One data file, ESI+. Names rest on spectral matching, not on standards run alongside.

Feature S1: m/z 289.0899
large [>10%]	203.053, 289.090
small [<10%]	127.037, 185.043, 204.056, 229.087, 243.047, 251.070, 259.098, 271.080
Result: Ion C10H18NaO8+, likely [M+Na]+ of C10H18O8; structure open. Elutes at 0.6 min.
Possible structures for C10H18O8 [M+Na]+ (probability): 0.50 CC(C)(OC1OC(CO)C(O)C(O)C1O)C(=O)O | 0.50 not listed
Assigned peaks: 289.090: precursor | 271.080: C10H16NaO7+ | 243.047: C8H12NaO7+ | 203.053: C6H12NaO6+ | 185.043: C6H10NaO5+ | 127.037: C4H8NaO3+

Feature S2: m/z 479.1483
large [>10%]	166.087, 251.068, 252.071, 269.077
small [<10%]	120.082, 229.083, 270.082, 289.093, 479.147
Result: Ion formula C28H24NaO6+; adduct and structure open. Class: Coumarins and derivatives. Elutes at 0.7 min.
Assigned peaks: 479.147: precursor | 251.068: C14H12NaO3+ | 229.083: C12H14NaO3+

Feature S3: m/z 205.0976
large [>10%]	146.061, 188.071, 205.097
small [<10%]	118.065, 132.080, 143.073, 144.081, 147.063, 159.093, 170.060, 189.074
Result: C11H12N2O2, seen as [M+H]+. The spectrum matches Tryptophan, NC(Cc1c[nH]c2ccccc12)C(=O)O (MSI level 2). Ambiguous: O=C(O)CNCc1c[nH]c2ccccc12 fits too. Class: Organoheterocyclic compounds > Indoles and derivatives. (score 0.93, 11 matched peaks). Elutes at 1.2 min.
Assigned peaks: 205.097: precursor | 188.071: C11H10NO2+ | 170.060: C11H8NO+ | 146.061: C9H8NO+ | 144.081: C10H10N+ | 132.080: C9H10N+ | 118.065: C8H8N+

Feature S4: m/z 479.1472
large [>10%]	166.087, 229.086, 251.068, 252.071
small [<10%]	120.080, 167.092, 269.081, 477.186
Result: Ion formula C28H24NaO6+; adduct and structure open. Class: Coumarins and derivatives. Elutes at 0.7 min.
Assigned peaks: 269.081: C16H13O4+ | 251.068: C14H12NaO3+ | 229.086: C14H13O3+

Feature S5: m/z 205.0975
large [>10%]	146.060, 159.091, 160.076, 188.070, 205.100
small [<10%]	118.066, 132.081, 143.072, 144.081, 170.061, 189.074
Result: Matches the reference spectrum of Tryptophan. Formula C11H12N2O2, ion [M+H]+, structure c1ccc2c(CC(N)C(=O)O)c[nH]c2c1. Ambiguous: O=C(O)CNCc1c[nH]c2ccccc12 fits too. (Organoheterocyclic compounds / Indoles and derivatives). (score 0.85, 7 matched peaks). Elutes at 1.0 min.
Assigned peaks: 205.100: precursor | 188.070: C11H10NO2+ | 160.076: C10H10NO+ | 159.091: C10H11N2+ | 146.060: C9H8NO+ | 144.081: C10H10N+ | 132.081: C9H10N+

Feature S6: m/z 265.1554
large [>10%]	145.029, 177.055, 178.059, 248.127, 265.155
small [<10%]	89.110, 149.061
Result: C14H20N2O3, seen as [M+H]+. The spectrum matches Feruloylputrescine, COc1cc(C=CC(=O)NCCCCN)ccc1O (MSI level 2). (Cinnamic acids and derivatives). Elutes at 1.2 min.
Assigned peaks: 265.155: precursor | 177.055: C10H9O3+ feruloyl acylium | 149.061: C9H9O2+ from *C=Cc1ccc(O)c(OC)c1 | 145.029: C9H5O2+

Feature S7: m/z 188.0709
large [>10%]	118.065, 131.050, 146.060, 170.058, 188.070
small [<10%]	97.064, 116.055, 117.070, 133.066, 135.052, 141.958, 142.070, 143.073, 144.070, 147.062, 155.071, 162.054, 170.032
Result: Ion formula C11H10NO2+; adduct and structure open. Elutes at 1.0 min.
Assigned peaks: 188.070: precursor | 162.054: C9H8NO2+ | 146.060: C9H8NO+ | 143.073: C10H9N+• | 133.066: C9H9O+ | 131.050: C9H7O+ | 118.065: C8H8N+ | 117.070: C9H9+

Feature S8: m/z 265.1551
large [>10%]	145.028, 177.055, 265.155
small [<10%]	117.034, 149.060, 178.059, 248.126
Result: Level 2: Feruloylputrescine | C14H20N2O3 | [M+H]+ | COc1cc(C=CC(=O)NCCCCN)ccc1O. (Phenylpropanoids and polyketides > Cinnamic acids and derivatives). Elutes at 1.1 min.
Assigned peaks: 265.155: precursor | 177.055: C10H9O3+ feruloyl acylium | 149.060: C9H9O2+ from *C=Cc1ccc(O)c(OC)c1 | 145.028: C9H5O2+ | 117.034: C8H5O+

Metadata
Sample origin: Citrus sinensis
MS platform: maXis 4G
Preparation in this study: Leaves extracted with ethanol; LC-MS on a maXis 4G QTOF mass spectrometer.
Method: maXis 4G LC-MS
Material: leaf
Extract: ethanol
Study: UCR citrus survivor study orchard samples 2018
Keywords: citrus, greening, HLB, leaf, orchard, florida
Repository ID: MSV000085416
